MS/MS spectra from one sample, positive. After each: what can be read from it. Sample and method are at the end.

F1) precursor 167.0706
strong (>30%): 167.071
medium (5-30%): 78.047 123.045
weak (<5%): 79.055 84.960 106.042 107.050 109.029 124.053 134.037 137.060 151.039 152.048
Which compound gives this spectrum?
Composition C9H11O3+; not identified further. Observed at 5.7 min.
Peak assignments: 78.047 C6H6+• | 79.055 C6H7+ loss of C3H4O3 | 106.042 C7H6O+• | 107.050 C7H7O+ loss of C2H4O2 | 109.029 C6H5O2+ loss of C3H6O | 123.045 C7H7O2+ loss of C2H4O | 124.053 C7H8O2+• | 137.060 C8H9O2+ loss of CH2O | 151.039 C8H7O3+ loss of CH4 | 152.048 C8H8O3+• | 167.071 C9H11O3+ (precursor)
Structure candidates for C9H12O4 [M+H-H2O]+, most likely first: COc1cc(CO)cc(OC)c1O (0.12) | none of these (0.88)

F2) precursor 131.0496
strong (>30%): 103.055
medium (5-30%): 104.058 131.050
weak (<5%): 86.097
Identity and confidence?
Composition C9H7O+; not identified further. Observed at 5.8 min.
Peak assignments: 103.055 C8H7+ loss of CO | 131.050 C9H7O+ (precursor)
Structure candidates for C9H8O2 [M+H-H2O]+, most likely first: Cinnamic acid, O=C(O)C=Cc1ccccc1 (0.30) | none of these (0.70)

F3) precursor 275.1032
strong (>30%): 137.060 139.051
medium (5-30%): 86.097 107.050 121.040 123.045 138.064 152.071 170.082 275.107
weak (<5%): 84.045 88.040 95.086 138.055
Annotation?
Ion C14H15N2O4+, likely [M+H]+ of C14H14N2O4; structure open. Observed at 5.8 min.
Peak assignments: 84.045 C4H6NO+ loss of C10H9NO3 | 88.040 C3H6NO2+ loss of C11H9NO2 | 95.086 C7H11+ loss of C7H4N2O4 | 107.050 C7H7O+ loss of C7H8N2O3 | 121.040 C6H5N2O+ loss of C8H10O3 | 123.045 C7H7O2+ loss of C7H8N2O2 | 137.060 C8H9O2+ loss of C6H6N2O2 | 138.055 C7H8NO2+ loss of C7H7NO2 | 139.051 C6H7N2O2+ loss of C8H8O2 | 152.071 C8H10NO2+ loss of C6H5NO2 | 170.082 C8H12NO3+ loss of C6H3NO | 275.107 C14H15N2O4+ (precursor)

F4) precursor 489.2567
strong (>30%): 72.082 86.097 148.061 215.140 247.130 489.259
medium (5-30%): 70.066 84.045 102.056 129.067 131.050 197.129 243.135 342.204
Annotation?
Ion C21H37N4O9+, likely [M+H]+ of C21H36N4O9; structure open. Likely class: Polypeptides. Observed at 5.8 min.
Peak assignments: 70.066 C4H8N+ | 72.082 C4H10N+ | 84.045 C4H6NO+ | 86.097 C5H12N+ | 102.056 C4H8NO2+ | 129.067 C5H9N2O2+ | 131.050 C9H7O+ | 148.061 C5H10NO4+ | 197.129 C10H17N2O2+ | 215.140 C10H19N2O3+ | 243.135 C11H19N2O4+ | 247.130 C10H19N2O5+ | 342.204 C16H28N3O5+ loss of C5H9NO4 | 489.259 C21H37N4O9+ (precursor)
Structure candidates for C21H36N4O9 [M+H]+, most likely first: CC(C)CC(NC(=O)C(N)CCC(=O)O)C(=O)NC(C(=O)NC(CCC(=O)O)C(=O)O)C(C)C (in silico) (0.06) | CCC(C)C(NC(=O)C(N)CCC(=O)O)C(=O)NC(C(=O)NC(CCC(=O)O)C(=O)O)C(C)C (in silico) (0.04) | none of these (0.90)

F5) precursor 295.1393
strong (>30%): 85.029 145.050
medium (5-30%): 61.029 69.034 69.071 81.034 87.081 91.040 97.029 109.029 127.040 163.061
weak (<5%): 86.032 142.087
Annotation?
Ion C12H23O8+, likely [M+H]+ of C12H22O8; structure open. Observed at 5.8 min.
Peak assignments: 61.029 C2H5O2+ | 69.034 C4H5O+ | 69.071 C5H9+ | 81.034 C5H5O+ | 85.029 C4H5O2+ | 87.081 C5H11O+ | 91.040 C3H7O3+ | 97.029 C5H5O2+ loss of C7H18O6 | 109.029 C6H5O2+ loss of C6H18O6 | 127.040 C6H7O3+ loss of C6H16O5 | 145.050 C6H9O4+ loss of C6H14O4 | 163.061 C6H11O5+ loss of C6H12O3

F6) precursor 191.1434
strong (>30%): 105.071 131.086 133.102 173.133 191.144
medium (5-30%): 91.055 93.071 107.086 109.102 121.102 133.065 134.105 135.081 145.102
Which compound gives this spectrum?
Composition C13H19O+; not identified further. Observed at 5.8 min.
Peak assignments: 91.055 C7H7+ loss of C6H12O | 93.071 C7H9+ loss of C6H10O | 105.071 C8H9+ loss of C5H10O | 107.086 C8H11+ loss of C5H8O | 109.102 C8H13+ loss of C5H6O | 121.102 C9H13+ loss of C4H6O | 131.086 C10H11+ loss of C3H8O | 133.065 C9H9O+ loss of C4H10 | 133.102 C10H13+ loss of C3H6O | 135.081 C9H11O+ loss of C4H8 | 145.102 C11H13+ loss of C2H6O | 173.133 C13H17+ loss of H2O | 191.144 C13H19O+ (precursor)

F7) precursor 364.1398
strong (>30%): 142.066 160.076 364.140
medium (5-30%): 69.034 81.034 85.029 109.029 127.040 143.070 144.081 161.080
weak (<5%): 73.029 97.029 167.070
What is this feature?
Ion C18H22NO7+, likely [M+H]+ of C18H21NO7; structure open. Likely class: Quinolines and derivatives. Observed at 5.8 min.
Peak assignments: 69.034 C4H5O+ | 81.034 C5H5O+ | 85.029 C4H5O2+ | 97.029 C5H5O2+ | 109.029 C6H5O2+ | 127.040 C6H7O3+ | 142.066 C10H8N+ | 144.081 C10H10N+ | 160.076 C10H10NO+ | 364.140 C18H22NO7+ (precursor)
Structure candidates for C18H21NO7 [M+H]+, most likely first: CC(=O)OCC1OC(OCc2cnc3ccccc3c2)C(O)C(O)C1O (in silico) (0.08) | CC(=O)OCC1OC(OCc2ccc3cccnc3c2)C(O)C(O)C1O (in silico) (0.03) | none of these (0.89)

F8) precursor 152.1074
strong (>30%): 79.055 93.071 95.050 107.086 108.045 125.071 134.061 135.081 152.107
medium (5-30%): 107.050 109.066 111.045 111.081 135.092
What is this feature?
Composition C9H14NO+; not identified further. Observed at 5.8 min.
Peak assignments: 79.055 C6H7+ loss of C3H7NO | 93.071 C7H9+ loss of C2H5NO | 95.050 C6H7O+ loss of C3H7N | 107.050 C7H7O+ loss of C2H7N | 107.086 C8H11+ loss of CH3NO | 108.045 C6H6NO+ loss of C3H8 | 109.066 C7H9O+ loss of C2H5N | 111.081 C7H11O+ loss of C2H3N | 135.081 C9H11O+ loss of NH3 | 152.107 C9H14NO+ (precursor)

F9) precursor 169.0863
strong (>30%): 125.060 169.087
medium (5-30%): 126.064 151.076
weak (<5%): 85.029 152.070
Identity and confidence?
Ion C9H13O3+, likely [M+H]+ of C9H12O3; structure open. Observed at 5.8 min.
Peak assignments: 125.060 C7H9O2+ loss of C2H4O | 151.076 C9H11O2+ loss of H2O | 169.087 C9H13O3+ (precursor)
Structure candidates for C9H12O3 [M+H]+, most likely first: 2-(4-methoxyphenoxy)ethanol, COc1ccc(OCCO)cc1 (0.28) | none of these (0.72)

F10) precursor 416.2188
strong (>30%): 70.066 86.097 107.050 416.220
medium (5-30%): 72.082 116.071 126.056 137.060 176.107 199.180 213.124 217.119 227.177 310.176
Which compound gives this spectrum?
Ion C22H30N3O5+, likely [M+H]+ of C22H29N3O5; structure open. Likely class: Carboxylic acids and derivatives. Observed at 5.9 min.
Peak assignments: 70.066 C4H8N+ | 72.082 C4H10N+ | 86.097 C5H12N+ | 107.050 C7H7O+ | 116.071 C5H10NO2+ | 126.056 C6H8NO2+ | 137.060 C8H9O2+ | 176.107 C11H14NO+ | 213.124 C10H17N2O3+ | 217.119 C9H17N2O4+ loss of C13H13NO | 227.177 C12H23N2O2+ loss of C10H7NO3 | 416.220 C22H30N3O5+ (precursor)

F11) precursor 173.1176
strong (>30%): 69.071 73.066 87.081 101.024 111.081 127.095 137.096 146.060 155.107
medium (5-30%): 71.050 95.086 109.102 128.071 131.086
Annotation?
Composition C9H17O3+; not identified further. Observed at 5.9 min.
Peak assignments: 69.071 C5H9+ loss of C4H8O3 | 71.050 C4H7O+ loss of C5H10O2 | 73.066 C4H9O+ loss of C5H8O2 | 87.081 C5H11O+ loss of C4H6O2 | 95.086 C7H11+ loss of C2H6O3 | 101.024 C4H5O3+ loss of C5H12 | 109.102 C8H13+ loss of CH2O2 + H2O | 111.081 C7H11O+ loss of C2H6O2 | 137.096 C9H13O+ loss of 2 H2O | 155.107 C9H15O2+ loss of H2O

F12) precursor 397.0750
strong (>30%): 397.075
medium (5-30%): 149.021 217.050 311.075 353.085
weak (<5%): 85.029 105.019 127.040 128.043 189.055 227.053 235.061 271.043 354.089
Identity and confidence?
Ion C15H18NaO11+, likely [M+Na]+ of C15H18O11; structure open. Likely class: Organooxygen compounds. Observed at 5.9 min.
Peak assignments: 85.029 C4H5O2+ | 105.019 C3H5O4+ | 127.040 C6H7O3+ | 149.021 C6H6NaO3+ | 189.055 C11H9O3+ | 217.050 C12H9O4+ loss of C3H9NaO7 | 227.053 C8H12NaO6+ loss of C7H6O5 | 235.061 C12H11O5+ loss of C3H7NaO6 | 271.043 C9H12NaO8+ loss of C6H6O3 | 311.075 C12H16NaO8+ loss of C3H2O3 | 353.085 C14H18NaO9+ loss of CO2 | 397.075 C15H18NaO11+ (precursor)
Structure candidates for C15H18O11 [M+Na]+, most likely first: Cc1occc(=O)c1OC1OC(COC(=O)CC(=O)O)C(O)C(O)C1O (in silico) (0.10) | none of these (0.90)

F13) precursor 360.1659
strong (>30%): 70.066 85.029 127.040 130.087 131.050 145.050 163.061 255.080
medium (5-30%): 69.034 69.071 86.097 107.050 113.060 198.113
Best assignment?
Composition C16H26NO8+; not identified further. Observed at 5.9 min.
Peak assignments: 69.034 C4H5O+ | 69.071 C5H9+ | 85.029 C4H5O2+ | 107.050 C7H7O+ | 113.060 C6H9O2+ | 127.040 C6H7O3+ | 131.050 C9H7O+ | 145.050 C6H9O4+ | 163.061 C6H11O5+ loss of C10H15NO3 | 198.113 C10H16NO3+ loss of C6H10O5

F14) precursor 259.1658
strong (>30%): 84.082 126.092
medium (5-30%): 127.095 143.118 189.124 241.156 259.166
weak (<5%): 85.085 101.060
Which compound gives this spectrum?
Ion C12H23N2O4+, likely [M+H]+ of C12H22N2O4; structure open. Likely class: Carboxylic acids and derivatives. Observed at 5.9 min.
Peak assignments: 84.082 C5H10N+ loss of C7H13NO4 | 126.092 C7H12NO+ loss of C5H11NO3 | 143.118 C7H15N2O+ loss of C5H8O3 | 189.124 C8H17N2O3+ loss of C4H6O | 241.156 C12H21N2O3+ loss of H2O | 259.166 C12H23N2O4+ (precursor)
Structure candidates for C12H22N2O4 [M+H]+, most likely first: CCCC(=O)NC(CCCCNC(C)=O)C(=O)O (in silico) (0.20) | CCCC(=O)NCCCCC(NC(C)=O)C(=O)O (in silico) (0.04) | none of these (0.76)

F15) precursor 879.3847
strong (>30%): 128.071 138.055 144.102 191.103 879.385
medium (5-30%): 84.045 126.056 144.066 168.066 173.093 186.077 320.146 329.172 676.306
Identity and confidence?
Ion C36H59N6O19+, likely [M+H]+ of C36H58N6O19; structure open. Likely class: Carboxylic acids and derivatives. Observed at 5.9 min.
Peak assignments: 84.045 C4H6NO+ | 126.056 C6H8NO2+ | 128.071 C6H10NO2+ | 138.055 C7H8NO2+ | 144.066 C6H10NO3+ | 144.102 C7H14NO2+ | 168.066 C8H10NO3+ | 173.093 C7H13N2O3+ | 186.077 C8H12NO4+ | 191.103 C7H15N2O4+ | 320.146 C12H22N3O7+ | 879.385 C36H59N6O19+ (precursor)
Structure candidates for C36H58N6O19 [M+H]+, most likely first: CC(=O)NC1C(OC2C3COC(O3)C(NC(C)=O)C2OC(C)C(=O)NC(C(=O)NC(CCC(=O)NC(CCCC(N)C(=O)O)C(=O)O)C(=O)O)C(C)C)OC(CO)C(O)C1O (in silico) (0.17) | none of these (0.83)

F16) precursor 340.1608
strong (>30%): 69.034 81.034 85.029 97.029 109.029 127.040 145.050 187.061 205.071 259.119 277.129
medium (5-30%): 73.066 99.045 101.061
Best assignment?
Ion C13H26NO9+, likely [M+NH4]+ of C13H22O9; structure open. Observed at 5.9 min.
Peak assignments: 69.034 C4H5O+ | 73.066 C4H9O+ | 81.034 C5H5O+ | 85.029 C4H5O2+ | 97.029 C5H5O2+ | 99.045 C5H7O2+ | 101.061 C5H9O2+ | 109.029 C6H5O2+ | 127.040 C6H7O3+ | 145.050 C6H9O4+ loss of C7H17NO5 | 187.061 C8H11O5+ loss of C5H15NO4 | 205.071 C8H13O6+ loss of C5H13NO3 | 259.119 C12H19O6+ loss of CH7NO3 | 277.129 C12H21O7+ loss of CH5NO2

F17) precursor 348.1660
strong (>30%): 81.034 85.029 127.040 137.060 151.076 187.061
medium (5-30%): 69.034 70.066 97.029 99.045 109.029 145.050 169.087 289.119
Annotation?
Ion C15H26NO8+, likely [M+NH4]+ of C15H22O8; structure open. Likely class: Organooxygen compounds. Observed at 5.9 min.
Peak assignments: 69.034 C4H5O+ | 81.034 C5H5O+ | 85.029 C4H5O2+ | 97.029 C5H5O2+ | 99.045 C5H7O2+ | 109.029 C6H5O2+ | 127.040 C6H7O3+ | 137.060 C8H9O2+ | 145.050 C6H9O4+ | 151.076 C9H11O2+ loss of C6H15NO6 | 169.087 C9H13O3+ loss of C6H13NO5 | 187.061 C8H11O5+ loss of C7H15NO3

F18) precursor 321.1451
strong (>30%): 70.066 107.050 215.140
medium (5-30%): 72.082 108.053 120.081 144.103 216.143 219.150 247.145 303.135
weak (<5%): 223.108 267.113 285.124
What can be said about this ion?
Composition C16H21N2O5+; not identified further. Observed at 5.9 min.
Peak assignments: 70.066 C4H8N+ | 72.082 C4H10N+ | 107.050 C7H7O+ | 120.081 C8H10N+ | 144.103 C7H14NO2+ loss of C9H7NO3 | 219.150 C13H19N2O+ loss of C3H2O4 | 247.145 C14H19N2O2+ loss of C2H2O3 | 285.124 C16H17N2O3+ loss of 2 H2O | 303.135 C16H19N2O4+ loss of H2O

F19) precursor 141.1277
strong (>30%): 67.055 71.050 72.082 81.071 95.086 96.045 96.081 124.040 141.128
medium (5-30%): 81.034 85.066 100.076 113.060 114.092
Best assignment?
Ion C9H17O+, likely [M+H]+ of C9H16O; structure open. Observed at 5.9 min.
Peak assignments: 67.055 C5H7+ loss of C4H10O | 71.050 C4H7O+ loss of C5H10 | 81.071 C6H9+ loss of C3H8O | 85.066 C5H9O+ loss of C4H8 | 95.086 C7H11+ loss of C2H6O | 141.128 C9H17O+ (precursor)

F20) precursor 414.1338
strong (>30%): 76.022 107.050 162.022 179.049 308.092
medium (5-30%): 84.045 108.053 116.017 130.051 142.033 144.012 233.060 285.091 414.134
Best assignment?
C17H23N3O7S, seen as [M+H]+. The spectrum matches S-(4-Hydroxybenzyl)glutathione, NC(CCC(=O)NC(CSCc1ccc(O)cc1)C(=O)NCC(=O)O)C(=O)O (MSI level 2). The spectrum does not separate it from C=CC=CC=CC(=O)NC(CCC(=O)NC(CS)C(=O)NCC(=O)O)C(=O)O. Compound class: Organic acids and derivatives > Carboxylic acids and derivatives. Observed at 6.0 min.
Peak assignments: 76.022 C2H6NS+ | 84.045 C4H6NO+ | 107.050 C7H7O+ | 116.017 C4H6NOS+ | 130.051 C5H8NO3+ | 142.033 C6H8NOS+ | 144.012 C5H6NO2S+ | 162.022 C5H8NO3S+ | 179.049 C5H11N2O3S+ | 285.091 C12H17N2O4S+ loss of C5H7NO3 | 308.092 C10H18N3O6S+ loss of C7H6O | 414.134 C17H24N3O7S+ (precursor)

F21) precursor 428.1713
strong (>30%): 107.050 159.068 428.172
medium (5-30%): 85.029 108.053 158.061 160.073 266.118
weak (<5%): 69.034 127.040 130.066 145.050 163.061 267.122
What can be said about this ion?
Ion C23H26NO7+, likely [M+H]+ of C23H25NO7; structure open. Observed at 6.0 min.
Peak assignments: 85.029 C4H5O2+ | 107.050 C7H7O+ | 145.050 C6H9O4+ | 158.061 C10H8NO+ | 159.068 C10H9NO+• | 163.061 C6H11O5+ | 266.118 C17H16NO2+ loss of C6H10O5 | 428.172 C23H26NO7+ (precursor)

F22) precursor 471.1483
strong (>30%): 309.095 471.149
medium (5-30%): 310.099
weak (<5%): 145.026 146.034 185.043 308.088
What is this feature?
Ion C19H28NaO12+, likely [M+Na]+ of C19H28O12; structure open. Likely class: Organooxygen compounds. Observed at 6.0 min.
Peak assignments: 145.026 C7H6NaO2+ | 185.043 C6H10NaO5+ | 309.095 C13H18NaO7+ loss of C6H10O5 | 471.149 C19H28NaO12+ (precursor)

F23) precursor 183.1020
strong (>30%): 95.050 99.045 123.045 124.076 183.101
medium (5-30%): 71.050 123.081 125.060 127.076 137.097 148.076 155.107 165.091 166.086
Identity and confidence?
Ion C10H15O3+, likely [M+H]+ of C10H14O3; structure open. Observed at 6.0 min.
Peak assignments: 71.050 C4H7O+ loss of C6H8O2 | 95.050 C6H7O+ loss of C4H8O2 | 99.045 C5H7O2+ loss of C5H8O | 123.045 C7H7O2+ loss of C3H8O | 123.081 C8H11O+ loss of C2H4O2 | 125.060 C7H9O2+ loss of C3H6O | 127.076 C7H11O2+ loss of C3H4O | 137.097 C9H13O+ loss of CH2O2 | 155.107 C9H15O2+ loss of CO | 183.101 C10H15O3+ (precursor)

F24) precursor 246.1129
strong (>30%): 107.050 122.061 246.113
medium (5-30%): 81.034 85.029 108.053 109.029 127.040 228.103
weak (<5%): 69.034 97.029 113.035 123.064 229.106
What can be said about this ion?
Composition C14H16NO3+; not identified further. Observed at 6.0 min.
Peak assignments: 81.034 C5H5O+ loss of C9H11NO2 | 85.029 C4H5O2+ loss of C10H11NO | 97.029 C5H5O2+ loss of C9H11NO | 107.050 C7H7O+ loss of C7H9NO2 | 109.029 C6H5O2+ loss of C8H11NO | 122.061 C7H8NO+ loss of C7H8O2 | 127.040 C6H7O3+ loss of C8H9N | 228.103 C14H14NO2+ loss of H2O | 246.113 C14H16NO3+ (precursor)

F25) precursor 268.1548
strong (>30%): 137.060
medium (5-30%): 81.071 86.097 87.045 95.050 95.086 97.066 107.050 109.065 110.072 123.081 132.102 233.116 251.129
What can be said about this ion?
Composition C14H22NO4+; not identified further. Observed at 6.0 min.
Peak assignments: 81.071 C6H9+ loss of C8H13NO4 | 87.045 C4H7O2+ loss of C10H15NO2 | 95.050 C6H7O+ loss of C8H15NO3 | 95.086 C7H11+ loss of C7H11NO4 | 97.066 C6H9O+ loss of C8H13NO3 | 107.050 C7H7O+ loss of C7H15NO3 | 109.065 C7H9O+ loss of C7H13NO3 | 123.081 C8H11O+ loss of C6H11NO3 | 137.060 C8H9O2+ loss of C6H13NO2 | 251.129 C14H19O4+ loss of NH3

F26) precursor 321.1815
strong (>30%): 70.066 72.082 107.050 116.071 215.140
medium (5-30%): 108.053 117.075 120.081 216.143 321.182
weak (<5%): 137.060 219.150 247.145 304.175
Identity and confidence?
Ion C17H25N2O4+, likely [M+H]+ of C17H24N2O4; structure open. Likely class: Carboxylic acids and derivatives. Observed at 6.0 min.
Peak assignments: 70.066 C4H8N+ | 72.082 C4H10N+ | 107.050 C7H7O+ | 116.071 C5H10NO2+ | 120.081 C8H10N+ | 215.140 C10H19N2O3+ loss of C7H6O | 321.182 C17H25N2O4+ (precursor)
Structure candidates for C17H24N2O4 [M+H]+, most likely first: CC(C)C(NCc1ccccc1O)C(=O)N1CCCC1C(=O)O (in silico) (0.13) | none of these (0.87)

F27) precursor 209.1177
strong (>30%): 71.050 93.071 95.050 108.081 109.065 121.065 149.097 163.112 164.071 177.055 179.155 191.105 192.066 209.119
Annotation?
Composition C12H17O3+; not identified further. Observed at 6.0 min.
Peak assignments: 71.050 C4H7O+ loss of C8H10O2 | 93.071 C7H9+ loss of C5H8O3 | 95.050 C6H7O+ loss of C6H10O2 | 109.065 C7H9O+ loss of C5H8O2 | 121.065 C8H9O+ loss of C4H8O2 | 149.097 C10H13O+ loss of C2H4O2 | 163.112 C11H15O+ loss of CH2O2 | 209.119 C12H17O3+ (precursor)

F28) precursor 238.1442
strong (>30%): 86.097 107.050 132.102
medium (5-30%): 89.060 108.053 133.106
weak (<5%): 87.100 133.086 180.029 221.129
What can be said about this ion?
Ion C13H20NO3+, likely [M+H]+ of C13H19NO3; structure open. Likely class: Carboxylic acids and derivatives. Observed at 6.0 min.
Peak assignments: 86.097 C5H12N+ loss of C8H8O3 | 107.050 C7H7O+ loss of C6H13NO2 | 132.102 C6H14NO2+ loss of C7H6O

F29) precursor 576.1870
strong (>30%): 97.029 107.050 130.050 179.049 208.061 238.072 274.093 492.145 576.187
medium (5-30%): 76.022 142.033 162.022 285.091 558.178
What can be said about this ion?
Ion C23H34N3O12S+, likely [M+H]+ of C23H33N3O12S; structure open. Likely class: Carboxylic acids and derivatives. Observed at 6.0 min.
Peak assignments: 76.022 C2H6NS+ | 97.029 C5H5O2+ | 107.050 C7H7O+ | 130.050 C5H8NO3+ | 142.033 C6H8NOS+ | 162.022 C5H8NO3S+ | 179.049 C5H11N2O3S+ | 208.061 C10H10NO4+ | 238.072 C11H12NO5+ | 274.093 C11H16NO7+ | 492.145 C22H26N3O8S+ loss of CH8O4 | 558.178 C23H32N3O11S+ loss of H2O | 576.187 C23H34N3O12S+ (precursor)

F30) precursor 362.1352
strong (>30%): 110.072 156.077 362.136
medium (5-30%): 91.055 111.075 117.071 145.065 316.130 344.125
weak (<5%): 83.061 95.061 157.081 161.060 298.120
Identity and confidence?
Ion C17H20N3O6+, likely [M+H]+ of C17H19N3O6; structure open. Likely class: Carboxylic acids and derivatives. Observed at 6.0 min.
Peak assignments: 91.055 C7H7+ | 95.061 C5H7N2+ | 110.072 C5H8N3+ | 117.071 C9H9+ | 145.065 C10H9O+ | 156.077 C6H10N3O2+ | 316.130 C16H18N3O4+ loss of CH2O2 | 344.125 C17H18N3O5+ loss of H2O | 362.136 C17H20N3O6+ (precursor)
Structure candidates for C17H19N3O6 [M+H]+, most likely first: O=C(CC(O)(Cc1ccccc1)C(=O)O)NC(Cc1cnc[nH]1)C(=O)O (in silico) (0.15) | none of these (0.85)

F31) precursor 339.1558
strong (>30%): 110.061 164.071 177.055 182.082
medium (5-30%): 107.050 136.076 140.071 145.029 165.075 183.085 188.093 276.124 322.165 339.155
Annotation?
Ion C16H23N2O6+, likely [M+NH4]+ of C16H19NO6; structure open. Observed at 6.0 min.
Peak assignments: 107.050 C7H7O+ | 110.061 C6H8NO+ | 136.076 C8H10NO+ | 140.071 C7H10NO2+ loss of C9H13NO4 | 145.029 C9H5O2+ loss of C7H18N2O4 | 164.071 C9H10NO2+ loss of C7H13NO4 | 177.055 C10H9O3+ loss of C6H14N2O3 | 182.082 C9H12NO3+ loss of C7H11NO3 | 188.093 C8H14NO4+ loss of C8H9NO2 | 276.124 C15H18NO4+ loss of CH5NO2 | 339.155 C16H23N2O6+ (precursor)

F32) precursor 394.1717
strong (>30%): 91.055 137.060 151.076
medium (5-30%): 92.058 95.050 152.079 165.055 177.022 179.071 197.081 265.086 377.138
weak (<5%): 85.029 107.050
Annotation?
Ion C16H28NO10+, likely [M+NH4]+ of C16H24O10; structure open. Observed at 6.0 min.
Peak assignments: 85.029 C4H5O2+ | 91.055 C7H7+ | 95.050 C6H7O+ | 107.050 C7H7O+ | 137.060 C8H9O2+ | 151.076 C9H11O2+ | 165.055 C9H9O3+ | 179.071 C10H11O3+ | 197.081 C10H13O4+ loss of C6H15NO6

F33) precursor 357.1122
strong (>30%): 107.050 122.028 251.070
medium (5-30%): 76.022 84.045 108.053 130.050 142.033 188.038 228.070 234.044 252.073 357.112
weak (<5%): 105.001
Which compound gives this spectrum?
Ion C15H21N2O6S+, likely [M+H]+ of C15H20N2O6S; structure open. Likely class: Carboxylic acids and derivatives. Observed at 6.0 min.
Peak assignments: 76.022 C2H6NS+ | 84.045 C4H6NO+ | 105.001 C3H5O2S+ | 107.050 C7H7O+ | 122.028 C3H8NO2S+ | 130.050 C5H8NO3+ | 142.033 C6H8NOS+ | 188.038 C7H10NO3S+ loss of C8H11NO3 | 228.070 C10H14NO3S+ loss of C5H7NO3 | 234.044 C8H12NO5S+ loss of C7H9NO | 251.070 C8H15N2O5S+ loss of C7H6O | 357.112 C15H21N2O6S+ (precursor)

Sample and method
Sample origin: Cyrtopodium glutiniferum
MS platform: Q Exactive Plus
Preparation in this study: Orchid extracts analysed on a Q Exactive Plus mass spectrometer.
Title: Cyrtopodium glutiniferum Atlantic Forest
